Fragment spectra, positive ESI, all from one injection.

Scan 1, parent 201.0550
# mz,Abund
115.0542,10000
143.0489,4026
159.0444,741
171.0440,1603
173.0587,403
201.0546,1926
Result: Composition C12H9O3+; not identified further. Likely class: Benzodioxoles.
Peak formulas, by exact mass: 115.0542 C9H7+; 143.0489 C10H7O+; 159.0444 C10H7O2+; 171.0440 C11H7O2+; 173.0587 C11H9O2+; 201.0546 C12H9O3+ precursor

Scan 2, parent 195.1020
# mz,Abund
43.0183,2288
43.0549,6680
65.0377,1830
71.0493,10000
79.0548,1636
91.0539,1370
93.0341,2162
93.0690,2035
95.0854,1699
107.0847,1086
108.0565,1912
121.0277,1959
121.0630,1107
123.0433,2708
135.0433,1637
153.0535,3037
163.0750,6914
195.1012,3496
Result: Composition C11H15O3+; not identified further.
Peak formulas, by exact mass: 43.0183 C2H3O+; 43.0549 C3H7+; 65.0377 C5H5+; 71.0493 C4H7O+; 79.0548 C6H7+; 91.0539 C7H7+; 93.0341 C6H5O+; 93.0690 C7H9+; 95.0854 C7H11+; 107.0847 C8H11+; 108.0565 C7H8O+•; 121.0277 C7H5O2+; 123.0433 C7H7O2+; 135.0433 C8H7O2+; 153.0535 C8H9O3+; 163.0750 C10H11O2+; 195.1012 C11H15O3+ precursor

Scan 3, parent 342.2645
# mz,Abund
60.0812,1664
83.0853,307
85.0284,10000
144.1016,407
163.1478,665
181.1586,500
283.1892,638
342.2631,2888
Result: [M+H]+ of CAR 12:1, C19H35NO4 (rule-based lipid annotation). The chain is known only by its carbons and double bonds.
Peak formulas, by exact mass: 60.0812 C3H10N+; 85.0284 C4H5O2+; 144.1016 C7H14NO2+; 163.1478 C12H19+; 181.1586 C12H21O+; 283.1892 C16H27O4+; 342.2631 C19H36NO4+ precursor

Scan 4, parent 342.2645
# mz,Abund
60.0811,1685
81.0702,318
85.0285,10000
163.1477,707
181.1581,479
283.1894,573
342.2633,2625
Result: Level 3: CAR 12:1 | C19H35NO4 | [M+H]+. The chain is known only by its carbons and double bonds.
Peak formulas, by exact mass: 60.0811 C3H10N+; 85.0285 C4H5O2+; 163.1477 C12H19+; 181.1581 C12H21O+; 283.1894 C16H27O4+; 342.2633 C19H36NO4+ precursor

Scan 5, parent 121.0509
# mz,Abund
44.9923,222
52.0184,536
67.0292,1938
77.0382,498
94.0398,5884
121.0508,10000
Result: Putatively Purine (C5H4N4, [M+H]+): c1ncc2nc[nH]c2n1. Compound class: Organoheterocyclic compounds > Imidazopyrimidines. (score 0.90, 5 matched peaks).
Peak formulas, by exact mass: 52.0184 C3H2N+; 67.0292 C3H3N2+; 94.0398 C4H4N3+; 121.0508 C5H5N4+ precursor

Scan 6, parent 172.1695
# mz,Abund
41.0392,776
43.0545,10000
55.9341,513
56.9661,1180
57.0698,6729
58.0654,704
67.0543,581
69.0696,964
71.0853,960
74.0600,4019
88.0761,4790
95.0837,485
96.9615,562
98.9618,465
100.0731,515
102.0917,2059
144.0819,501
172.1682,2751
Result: C10H22NO+; most likely C10H21NO as [M+H]+. No structure assigned.
Structure candidates for C10H21NO [M+H]+, most likely first: Decanamide, CCCCCCCCCC(N)=O: 0.46; something else: 0.54
Peak formulas, by exact mass: 41.0392 C3H5+; 43.0545 C3H7+; 57.0698 C4H9+; 58.0654 C3H8N+; 67.0543 C5H7+; 69.0696 C5H9+; 71.0853 C5H11+; 74.0600 C3H8NO+; 88.0761 C4H10NO+; 102.0917 C5H12NO+; 172.1682 C10H22NO+ precursor

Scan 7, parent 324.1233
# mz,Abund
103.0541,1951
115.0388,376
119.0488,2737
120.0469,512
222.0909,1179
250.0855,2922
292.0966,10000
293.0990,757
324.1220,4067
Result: Composition C19H18NO4+; not identified further. Likely class: Azoles.
Peak formulas, by exact mass: 103.0541 C8H7+; 119.0488 C8H7O+; 222.0909 C15H12NO+; 250.0855 C16H12NO2+; 292.0966 C18H14NO3+; 324.1220 C19H18NO4+ precursor

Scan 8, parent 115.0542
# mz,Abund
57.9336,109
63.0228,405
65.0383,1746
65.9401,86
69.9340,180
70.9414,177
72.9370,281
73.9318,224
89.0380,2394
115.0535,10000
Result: Composition C9H7+; not identified further.
Peak formulas, by exact mass: 63.0228 C5H3+; 65.0383 C5H5+; 89.0380 C7H5+; 115.0535 C9H7+ precursor

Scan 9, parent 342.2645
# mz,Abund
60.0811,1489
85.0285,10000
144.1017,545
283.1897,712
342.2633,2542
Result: Level 3: CAR 12:1 | C19H35NO4 | [M+H]+. Double-bond position and branching are not determined.
Peak formulas, by exact mass: 60.0811 C3H10N+; 85.0285 C4H5O2+; 144.1017 C7H14NO2+; 283.1897 C16H27O4+; 342.2633 C19H36NO4+ precursor

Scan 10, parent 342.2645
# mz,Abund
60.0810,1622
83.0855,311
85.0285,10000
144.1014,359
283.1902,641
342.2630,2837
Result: Level 3: CAR 12:1 | C19H35NO4 | [M+H]+. The chain is known only by its carbons and double bonds.
Peak formulas, by exact mass: 60.0810 C3H10N+; 85.0285 C4H5O2+; 283.1902 C16H27O4+; 342.2630 C19H36NO4+ precursor

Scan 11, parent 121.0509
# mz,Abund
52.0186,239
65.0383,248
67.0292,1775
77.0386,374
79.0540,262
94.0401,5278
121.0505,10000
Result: Purine, C5H4N4, [M+H]+, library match (level 2). SMILES c1ncc2nc[nH]c2n1. Class: Imidazopyrimidines. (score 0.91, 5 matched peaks).
Peak formulas, by exact mass: 52.0186 C3H2N+; 67.0292 C3H3N2+; 94.0401 C4H4N3+; 121.0505 C5H5N4+ precursor

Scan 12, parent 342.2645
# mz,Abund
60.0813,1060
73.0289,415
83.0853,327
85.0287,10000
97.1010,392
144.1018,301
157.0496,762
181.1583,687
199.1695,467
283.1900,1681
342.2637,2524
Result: Fragments are those of a acylcarnitine. Mass fits CAR 12:1, C19H35NO4, as [M+H]+. Double-bond position and branching are not determined.
Peak formulas, by exact mass: 60.0813 C3H10N+; 73.0289 C3H5O2+; 85.0287 C4H5O2+; 157.0496 C7H9O4+; 181.1583 C12H21O+; 199.1695 C12H23O2+; 283.1900 C16H27O4+; 342.2637 C19H36NO4+ precursor

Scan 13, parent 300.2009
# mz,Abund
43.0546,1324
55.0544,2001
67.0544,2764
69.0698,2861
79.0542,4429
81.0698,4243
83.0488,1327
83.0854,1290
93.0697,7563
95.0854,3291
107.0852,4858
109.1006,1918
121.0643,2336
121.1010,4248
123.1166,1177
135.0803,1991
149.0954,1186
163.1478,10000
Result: Composition C16H30NO2S+; not identified further.
Peak formulas, by exact mass: 43.0546 C3H7+; 55.0544 C4H7+; 67.0544 C5H7+; 69.0698 C5H9+; 79.0542 C6H7+; 81.0698 C6H9+; 83.0488 C5H7O+; 83.0854 C6H11+; 93.0697 C7H9+; 95.0854 C7H11+; 107.0852 C8H11+; 109.1006 C8H13+; 121.0643 C8H9O+; 121.1010 C9H13+; 123.1166 C9H15+; 135.0803 C9H11O+; 149.0954 C10H13O+; 163.1478 C12H19+

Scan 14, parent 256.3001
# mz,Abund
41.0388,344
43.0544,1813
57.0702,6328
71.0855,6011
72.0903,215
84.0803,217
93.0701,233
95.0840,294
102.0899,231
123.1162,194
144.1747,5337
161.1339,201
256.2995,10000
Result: Composition C17H38N+; not identified further. Likely class: Organonitrogen compounds.
Peak formulas, by exact mass: 41.0388 C3H5+; 43.0544 C3H7+; 57.0702 C4H9+; 71.0855 C5H11+; 144.1747 C9H22N+; 256.2995 C17H38N+ precursor

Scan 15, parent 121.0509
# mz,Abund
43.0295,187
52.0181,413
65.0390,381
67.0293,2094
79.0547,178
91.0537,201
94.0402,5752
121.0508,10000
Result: [M+H]+ of Purine (C5H4N4); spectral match. c1ncc2nc[nH]c2n1. (Organoheterocyclic compounds / Imidazopyrimidines). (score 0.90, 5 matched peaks).
Peak formulas, by exact mass: 52.0181 C3H2N+; 67.0293 C3H3N2+; 94.0402 C4H4N3+; 121.0508 C5H5N4+ precursor

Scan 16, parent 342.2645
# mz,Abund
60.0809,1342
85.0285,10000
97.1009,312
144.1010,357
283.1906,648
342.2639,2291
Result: Level 3: CAR 12:1 | C19H35NO4 | [M+H]+. The chain is known only by its carbons and double bonds.
Peak formulas, by exact mass: 60.0809 C3H10N+; 85.0285 C4H5O2+; 283.1906 C16H27O4+; 342.2639 C19H36NO4+ precursor

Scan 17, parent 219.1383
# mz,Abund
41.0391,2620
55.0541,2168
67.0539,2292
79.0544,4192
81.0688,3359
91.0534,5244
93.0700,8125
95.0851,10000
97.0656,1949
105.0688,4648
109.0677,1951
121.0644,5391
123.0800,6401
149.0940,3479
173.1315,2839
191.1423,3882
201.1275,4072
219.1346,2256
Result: Composition C14H19O2+; not identified further.
Peak formulas, by exact mass: 41.0391 C3H5+; 55.0541 C4H7+; 67.0539 C5H7+; 79.0544 C6H7+; 91.0534 C7H7+; 93.0700 C7H9+; 95.0851 C7H11+; 97.0656 C6H9O+; 105.0688 C8H9+; 121.0644 C8H9O+; 123.0800 C8H11O+; 173.1315 C13H17+; 191.1423 C13H19O+; 201.1275 C14H17O+

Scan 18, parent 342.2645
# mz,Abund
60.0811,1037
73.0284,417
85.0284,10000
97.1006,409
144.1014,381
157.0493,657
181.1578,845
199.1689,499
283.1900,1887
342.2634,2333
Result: Fragments are those of a acylcarnitine. Mass fits CAR 12:1, C19H35NO4, as [M+H]+.
Peak formulas, by exact mass: 60.0811 C3H10N+; 73.0284 C3H5O2+; 85.0284 C4H5O2+; 97.1006 C7H13+; 157.0493 C7H9O4+; 181.1578 C12H21O+; 199.1689 C12H23O2+; 283.1900 C16H27O4+; 342.2634 C19H36NO4+ precursor

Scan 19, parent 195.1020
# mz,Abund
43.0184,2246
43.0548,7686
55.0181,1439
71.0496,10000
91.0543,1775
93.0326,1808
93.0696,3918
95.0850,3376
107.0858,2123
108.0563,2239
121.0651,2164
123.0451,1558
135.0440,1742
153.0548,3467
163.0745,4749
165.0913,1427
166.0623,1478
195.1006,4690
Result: Composition C11H15O3+; not identified further.
Peak formulas, by exact mass: 43.0184 C2H3O+; 43.0548 C3H7+; 55.0181 C3H3O+; 71.0496 C4H7O+; 91.0543 C7H7+; 93.0326 C6H5O+; 93.0696 C7H9+; 95.0850 C7H11+; 107.0858 C8H11+; 108.0563 C7H8O+•; 121.0651 C8H9O+; 135.0440 C8H7O2+; 153.0548 C8H9O3+; 163.0745 C10H11O2+; 165.0913 C10H13O2+; 166.0623 C9H10O3+•; 195.1006 C11H15O3+ precursor

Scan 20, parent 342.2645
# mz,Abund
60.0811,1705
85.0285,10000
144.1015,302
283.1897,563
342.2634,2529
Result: Lipid: CAR 12:1 (C19H35NO4, [M+H]+). Double-bond position and branching are not determined.
Peak formulas, by exact mass: 60.0811 C3H10N+; 85.0285 C4H5O2+; 283.1897 C16H27O4+; 342.2634 C19H36NO4+ precursor

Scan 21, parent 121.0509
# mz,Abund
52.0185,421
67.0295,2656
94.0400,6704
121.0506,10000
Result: Putatively Purine (C5H4N4, [M+H]+): c12cncnc1[nH]cn2 Stereochemistry is not determined. Class: Organoheterocyclic compounds > Imidazopyrimidines.
Peak formulas, by exact mass: 52.0185 C3H2N+; 67.0295 C3H3N2+; 94.0400 C4H4N3+; 121.0506 C5H5N4+ precursor

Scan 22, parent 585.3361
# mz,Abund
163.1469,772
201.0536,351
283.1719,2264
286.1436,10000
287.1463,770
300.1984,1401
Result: Not annotated.

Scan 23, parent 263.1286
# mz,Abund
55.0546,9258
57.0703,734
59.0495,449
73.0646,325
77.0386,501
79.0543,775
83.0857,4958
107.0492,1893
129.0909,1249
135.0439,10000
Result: Composition C15H19O4+; not identified further.
Peak formulas, by exact mass: 55.0546 C4H7+; 57.0703 C4H9+; 59.0495 C3H7O+; 77.0386 C6H5+; 79.0543 C6H7+; 83.0857 C6H11+; 107.0492 C7H7O+; 129.0909 C7H13O2+; 135.0439 C8H7O2+

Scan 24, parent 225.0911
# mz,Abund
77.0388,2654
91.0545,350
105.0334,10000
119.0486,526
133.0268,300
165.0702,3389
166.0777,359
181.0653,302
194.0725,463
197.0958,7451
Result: Composition C15H13O2+; not identified further.
Peak formulas, by exact mass: 77.0388 C6H5+; 105.0334 C7H5O+; 119.0486 C8H7O+; 165.0702 C13H9+; 197.0958 C14H13O+

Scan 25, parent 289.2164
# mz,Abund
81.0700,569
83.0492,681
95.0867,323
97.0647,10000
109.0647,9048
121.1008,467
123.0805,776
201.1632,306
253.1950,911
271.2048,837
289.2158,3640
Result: Neutral formula C19H28O2 ([M+H]+); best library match Testosterone, SMILES CC12CCC(=O)C=C1CCC1C2CCC2(C)C(O)CCC12. Class: Lipids and lipid-like molecules > Steroids and steroid derivatives.
Peak formulas, by exact mass: 81.0700 C6H9+; 83.0492 C5H7O+; 97.0647 C6H9O+; 109.0647 C7H9O+; 121.1008 C9H13+; 123.0805 C8H11O+; 201.1632 C15H21+; 253.1950 C19H25+; 271.2048 C19H27O+; 289.2158 C19H29O2+ precursor

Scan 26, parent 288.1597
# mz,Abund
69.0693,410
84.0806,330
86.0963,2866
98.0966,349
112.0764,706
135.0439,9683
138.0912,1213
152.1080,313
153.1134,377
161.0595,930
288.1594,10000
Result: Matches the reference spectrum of Piperanine. Formula C17H21NO3, ion [M+H]+, structure C1CCCN(C(=O)C=CCCc2ccc3c(c2)OCO3)C1. Regioisomers cannot be ruled out by MS2. Compound class: Organoheterocyclic compounds > Benzodioxoles.
Peak formulas, by exact mass: 69.0693 C5H9+; 84.0806 C5H10N+ tetrahydropyridinium (piperidine type); 86.0963 C5H12N+; 98.0966 C6H12N+; 112.0764 C6H10NO+; 135.0439 C8H7O2+ methylenedioxybenzyl or methoxybenzoyl; 138.0912 C8H12NO+; 161.0595 C10H9O2+; 288.1594 C17H22NO3+ precursor

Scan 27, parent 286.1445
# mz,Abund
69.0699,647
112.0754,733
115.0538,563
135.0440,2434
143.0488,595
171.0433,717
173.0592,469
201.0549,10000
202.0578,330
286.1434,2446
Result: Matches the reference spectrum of Piperine. Formula C17H19NO3, ion [M+H]+, structure O1COc2cc(C=CC=CC(=O)N3CCCCC3)ccc21. No standard was run, so an isomer is possible. Compound class: Alkaloids and derivatives.
Peak formulas, by exact mass: 69.0699 C5H9+; 112.0754 C6H10NO+; 115.0538 C9H7+; 135.0440 C8H7O2+; 143.0488 C10H7O+; 171.0433 C11H7O2+; 173.0592 C11H9O2+; 201.0549 C12H9O3+; 286.1434 C17H20NO3+ precursor

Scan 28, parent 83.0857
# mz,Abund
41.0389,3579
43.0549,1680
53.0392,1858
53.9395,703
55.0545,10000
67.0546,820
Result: Composition C6H11+; not identified further.
Peak formulas, by exact mass: 41.0389 C3H5+; 43.0549 C3H7+; 53.0392 C4H5+; 55.0545 C4H7+; 67.0546 C5H7+

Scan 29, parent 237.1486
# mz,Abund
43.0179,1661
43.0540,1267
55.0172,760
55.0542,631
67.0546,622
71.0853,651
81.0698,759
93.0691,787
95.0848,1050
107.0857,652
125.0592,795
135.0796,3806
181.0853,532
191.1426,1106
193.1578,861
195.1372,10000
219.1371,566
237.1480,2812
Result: Composition C14H21O3+; not identified further.
Peak formulas, by exact mass: 43.0179 C2H3O+; 43.0540 C3H7+; 55.0172 C3H3O+; 55.0542 C4H7+; 67.0546 C5H7+; 71.0853 C5H11+; 81.0698 C6H9+; 93.0691 C7H9+; 95.0848 C7H11+; 107.0857 C8H11+; 125.0592 C7H9O2+; 135.0796 C9H11O+; 181.0853 C10H13O3+; 191.1426 C13H19O+; 193.1578 C13H21O+; 195.1372 C12H19O2+; 219.1371 C14H19O2+; 237.1480 C14H21O3+ precursor

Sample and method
Organism: Homo sapiens
Instrument: 6545 Q-TOF LC/MS
This injection: dose: 10 uL injection
Data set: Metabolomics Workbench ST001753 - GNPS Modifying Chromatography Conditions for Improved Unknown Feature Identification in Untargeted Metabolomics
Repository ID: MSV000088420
